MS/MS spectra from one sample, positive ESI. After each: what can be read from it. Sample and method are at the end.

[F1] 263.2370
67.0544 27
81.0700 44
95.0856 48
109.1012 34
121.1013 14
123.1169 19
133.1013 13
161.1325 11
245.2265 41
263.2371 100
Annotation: Ion formula C18H31O+; adduct and structure open. Likely class: Fatty Acyls. (p = 1.00). RT 484 s.
Peaks: 263.2371 C18H31O+ (precursor); 245.2265 C18H29+ (H2O lost); 161.1325 C12H17+ (C6H14O lost); 133.1013 C10H13+ (C8H18O lost); 123.1169 C9H15+ (C9H16O lost); 121.1013 C9H13+ (C9H18O lost); 109.1012 C8H13+ (C10H18O lost); 95.0856 C7H11+ (C11H20O lost); 81.0700 C6H9+ (C12H22O lost); 67.0544 C5H7+ (C13H24O lost)

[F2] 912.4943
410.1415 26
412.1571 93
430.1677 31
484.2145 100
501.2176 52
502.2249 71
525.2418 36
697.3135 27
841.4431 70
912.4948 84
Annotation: No annotation. RT 468 s.

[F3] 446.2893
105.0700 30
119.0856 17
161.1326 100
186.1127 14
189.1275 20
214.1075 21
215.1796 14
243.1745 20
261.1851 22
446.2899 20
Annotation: Ion formula C26H40NO5+; adduct and structure open. (p = 0.99). RT 475 s.
Peaks: 446.2899 C26H40NO5+ (precursor); 261.1851 C17H25O2+ (C9H15NO3 lost); 243.1745 C17H23O+; 215.1796 C16H23+; 214.1075 C10H16NO4+; 189.1275 C13H17O+; 186.1127 C9H16NO3+; 161.1326 C12H17+; 119.0856 C9H11+; 105.0700 C8H9+

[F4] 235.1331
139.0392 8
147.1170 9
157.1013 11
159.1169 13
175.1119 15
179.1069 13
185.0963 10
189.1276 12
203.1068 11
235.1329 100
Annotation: Ion formula C14H19O3+; adduct and structure open. (p = 1.00). RT 482 s.
Peaks: 235.1329 C14H19O3+ (precursor); 203.1068 C13H15O2+ (CH4O lost); 189.1276 C13H17O+ (CH2O2 lost); 185.0963 C13H13O+ (CH6O2 lost); 179.1069 C11H15O2+ (C3H4O lost); 175.1119 C12H15O+ (C2H4O2 lost); 159.1169 C12H15+ (C2H4O3 lost); 157.1013 C12H13+ (C2H6O3 lost); 147.1170 C11H15+ (C3H4O3 lost); 139.0392 C7H7O3+ (C7H12 lost)

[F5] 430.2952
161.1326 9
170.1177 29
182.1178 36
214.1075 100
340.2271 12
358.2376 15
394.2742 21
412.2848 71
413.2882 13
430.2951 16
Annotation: C26H39NO4, [M+H]+, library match (level 2). SMILES CCC(C)c1c(O)c(C(=O)C2C3C(C)CC(C)CC3C=CC2C2(C)OC2C)c(O)n1C. RT 464 s.
Peaks: 430.2951 C26H40NO4+ (precursor); 412.2848 C26H38NO3+ (H2O lost); 394.2742 C26H36NO2+ (2 H2O lost); 358.2376 C22H32NO3+ (piece *C1C=CC2CC(C)CC(C)C2C1C(=O)c1c(O)c(C(C)CC)n(C)c1O); 340.2271 C22H30NO2+ (C4H10O2 lost); 214.1075 C10H16NO4+; 182.1178 C10H16NO2+; 170.1177 C9H16NO2+ (piece *c1c(O)c(C(C)CC)n(C)c1O); 161.1326 C12H17+

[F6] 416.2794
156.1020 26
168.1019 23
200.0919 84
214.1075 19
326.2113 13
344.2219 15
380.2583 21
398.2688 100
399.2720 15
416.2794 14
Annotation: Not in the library, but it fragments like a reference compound (CCC(C)c1c(O)c(C(=O)C2C3C(C)CC(C)CC3C=CC2C2(C)OC2C)c(O)n1C) offset by -14.0157 = -CH2. So [M+H]+ of C25H37NO4. Suggests one CH2 fewer (demethylated form or lower homolog). The link is tentative. RT 474 s.
Peaks: 416.2794 C25H38NO4+ (precursor); 398.2688 C25H36NO3+ (H2O lost); 380.2583 C25H34NO2+ (2 H2O lost); 344.2219 C21H30NO3+ (C4H8O lost); 326.2113 C21H28NO2+ (C4H10O2 lost); 214.1075 C10H16NO4+; 200.0919 C9H14NO4+; 168.1019 C9H14NO2+; 156.1020 C8H14NO2+

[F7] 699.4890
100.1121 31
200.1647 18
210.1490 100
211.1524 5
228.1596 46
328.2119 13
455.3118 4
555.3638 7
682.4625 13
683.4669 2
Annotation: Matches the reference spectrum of Enniatin A. Formula C36H63N3O9, ion [M+NH4]+, structure CC(C)C1OC(=O)C(C(C)CC)N(C)C(=O)C(C(C)C)OC(=O)C(C(C)CC)N(C)C(=O)C(C(C)C)OC(=O)C(C(C)CC)N(C)C1=O. A positional isomer or stereoisomer could give the same spectrum. Class: Peptidomimetics. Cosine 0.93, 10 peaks. RT 480 s.
Peaks: 682.4625 C36H64N3O9+ (NH3 lost); 555.3638 C29H51N2O8+ (C7H16N2O lost); 455.3118 C24H43N2O6+; 328.2119 C17H30NO5+; 228.1596 C12H22NO3+; 210.1490 C12H20NO2+; 200.1647 C11H22NO2+; 100.1121 C6H14N+

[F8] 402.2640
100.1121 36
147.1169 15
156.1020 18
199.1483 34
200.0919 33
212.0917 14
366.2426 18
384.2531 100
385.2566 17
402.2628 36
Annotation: Ion C24H36NO4+, likely [M+H]+ of C24H35NO4; structure open. (p = 0.97). RT 483 s.
Peaks: 402.2628 C24H36NO4+ (precursor); 384.2531 C24H34NO3+ (H2O lost); 366.2426 C24H32NO2+ (2 H2O lost); 212.0917 C10H14NO4+ (C14H22 lost); 200.0919 C9H14NO4+; 199.1483 C15H19+; 156.1020 C8H14NO2+; 147.1169 C11H15+; 100.1121 C6H14N+

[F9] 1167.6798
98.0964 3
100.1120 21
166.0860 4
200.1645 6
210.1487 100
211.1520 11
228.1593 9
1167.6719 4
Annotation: Unassigned. RT 484 s.

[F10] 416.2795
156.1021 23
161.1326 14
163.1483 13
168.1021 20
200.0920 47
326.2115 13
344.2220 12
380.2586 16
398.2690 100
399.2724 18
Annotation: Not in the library, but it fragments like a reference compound (CCC(C)c1c(O)c(C(=O)C2C3C(C)CC(C)CC3C=CC2C2(C)OC2C)c(O)n1C) offset by -14.0157 = -CH2. Likely C25H37NO4, observed as [M+H]+. Suggests one CH2 fewer (demethylated form or lower homolog). The formula is firmer than the structure. RT 463 s.
Peaks: 398.2690 C25H36NO3+ (H2O lost); 380.2586 C25H34NO2+ (2 H2O lost); 344.2220 C21H30NO3+ (C4H8O lost); 326.2115 C21H28NO2+ (C4H10O2 lost); 200.0920 C9H14NO4+; 168.1021 C9H14NO2+; 163.1483 C12H19+; 161.1326 C12H17+; 156.1021 C8H14NO2+

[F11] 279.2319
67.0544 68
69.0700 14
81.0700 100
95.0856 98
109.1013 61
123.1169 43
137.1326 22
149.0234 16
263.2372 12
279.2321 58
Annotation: Ion formula C18H31O2+; adduct and structure open. Likely class: Fatty Acyls. (p = 1.00). RT 468 s.
Peaks: 279.2321 C18H31O2+ (precursor); 137.1326 C10H17+ (C8H14O2 lost); 123.1169 C9H15+ (C9H16O2 lost); 109.1013 C8H13+ (C10H18O2 lost); 95.0856 C7H11+ (C11H20O2 lost); 81.0700 C6H9+ (C12H22O2 lost); 69.0700 C5H9+; 67.0544 C5H7+

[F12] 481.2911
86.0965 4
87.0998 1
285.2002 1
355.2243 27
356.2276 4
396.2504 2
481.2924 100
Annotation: Unknown. RT 476 s.

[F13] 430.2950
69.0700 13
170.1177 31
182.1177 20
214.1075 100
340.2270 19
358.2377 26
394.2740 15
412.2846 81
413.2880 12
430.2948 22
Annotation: [M+H]+ of C26H39NO4; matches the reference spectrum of CCC(C)c1c(O)c(C(=O)C2C3C(C)CC(C)CC3C=CC2C2(C)OC2C)c(O)n1C. Stereochemistry is not determined. RT 485 s.
Peaks: 430.2948 C26H40NO4+ (precursor); 412.2846 C26H38NO3+ (H2O lost); 394.2740 C26H36NO2+ (2 H2O lost); 358.2377 C22H32NO3+ (piece *C1C=CC2CC(C)CC(C)C2C1C(=O)c1c(O)c(C(C)CC)n(C)c1O); 340.2270 C22H30NO2+ (C4H10O2 lost); 214.1075 C10H16NO4+; 182.1177 C10H16NO2+; 170.1177 C9H16NO2+ (piece *c1c(O)c(C(C)CC)n(C)c1O); 69.0700 C5H9+

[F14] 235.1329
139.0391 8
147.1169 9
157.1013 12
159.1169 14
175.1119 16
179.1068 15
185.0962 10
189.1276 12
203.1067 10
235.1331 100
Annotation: Ion formula C14H19O3+; adduct and structure open. (p = 1.00). RT 471 s.
Peaks: 235.1331 C14H19O3+ (precursor); 203.1067 C13H15O2+ (CH4O lost); 189.1276 C13H17O+ (CH2O2 lost); 185.0962 C13H13O+ (CH6O2 lost); 179.1068 C11H15O2+ (C3H4O lost); 175.1119 C12H15O+ (C2H4O2 lost); 159.1169 C12H15+ (C2H4O3 lost); 157.1013 C12H13+ (C2H6O3 lost); 147.1169 C11H15+ (C3H4O3 lost); 139.0391 C7H7O3+ (C7H12 lost)

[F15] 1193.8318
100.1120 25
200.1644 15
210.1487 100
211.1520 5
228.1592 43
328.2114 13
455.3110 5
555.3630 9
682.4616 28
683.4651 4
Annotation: No annotation. RT 483 s.

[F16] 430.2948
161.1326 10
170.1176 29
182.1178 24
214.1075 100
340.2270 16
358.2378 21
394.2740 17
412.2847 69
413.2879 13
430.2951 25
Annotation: Level 2: C26H39NO4 | [M+H]+ | CCC(C)c1c(O)c(C(=O)C2C3C(C)CC(C)CC3C=CC2C2(C)OC2C)c(O)n1C. RT 474 s.
Peaks: 430.2951 C26H40NO4+ (precursor); 412.2847 C26H38NO3+ (H2O lost); 394.2740 C26H36NO2+ (2 H2O lost); 358.2378 C22H32NO3+ (piece *C1C=CC2CC(C)CC(C)C2C1C(=O)c1c(O)c(C(C)CC)n(C)c1O); 340.2270 C22H30NO2+ (C4H10O2 lost); 214.1075 C10H16NO4+; 182.1178 C10H16NO2+; 170.1176 C9H16NO2+ (piece *c1c(O)c(C(C)CC)n(C)c1O); 161.1326 C12H17+

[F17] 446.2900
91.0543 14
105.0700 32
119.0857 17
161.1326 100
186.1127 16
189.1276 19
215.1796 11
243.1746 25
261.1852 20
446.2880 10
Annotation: Ion formula C26H40NO5+; adduct and structure open. (p = 0.99). RT 465 s.
Peaks: 446.2880 C26H40NO5+ (precursor); 261.1852 C17H25O2+ (C9H15NO3 lost); 243.1746 C17H23O+; 215.1796 C16H23+; 189.1276 C13H17O+; 186.1127 C9H16NO3+; 161.1326 C12H17+; 119.0857 C9H11+; 105.0700 C8H9+; 91.0543 C7H7+

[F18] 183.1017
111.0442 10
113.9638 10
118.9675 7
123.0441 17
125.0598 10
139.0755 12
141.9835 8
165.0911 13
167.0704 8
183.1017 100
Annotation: Ion C10H15O3+, likely [M+H]+ of C10H14O3; structure open. (p = 0.86). RT 464 s.
Peaks: 183.1017 C10H15O3+ (precursor); 167.0704 C9H11O3+ (CH4 lost); 165.0911 C10H13O2+ (H2O lost); 139.0755 C8H11O2+ (C2H4O lost); 125.0598 C7H9O2+ (C3H6O lost); 123.0441 C7H7O2+ (C3H8O lost); 111.0442 C6H7O2+ (C4H8O lost)

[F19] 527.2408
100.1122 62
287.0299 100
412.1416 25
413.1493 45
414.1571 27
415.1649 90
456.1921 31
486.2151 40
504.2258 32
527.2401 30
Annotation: Not annotated. RT 484 s.

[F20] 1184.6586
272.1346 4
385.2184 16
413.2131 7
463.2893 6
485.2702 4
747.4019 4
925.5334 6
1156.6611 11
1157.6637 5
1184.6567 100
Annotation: No confident match or formula. RT 464 s.

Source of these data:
Organism or sample type: Alternaria
Instrument: Q Exactive
Preparation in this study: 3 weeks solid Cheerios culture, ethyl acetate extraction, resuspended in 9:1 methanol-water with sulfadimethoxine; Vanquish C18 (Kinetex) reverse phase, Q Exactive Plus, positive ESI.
This injection: material: fungal culture extract; time: 3 weeks; method: C18 reverse phase, positive ESI, Q Exactive; extract: ethyl acetate
Dataset: Chemical and Genetic Fungal Diversity
MassIVE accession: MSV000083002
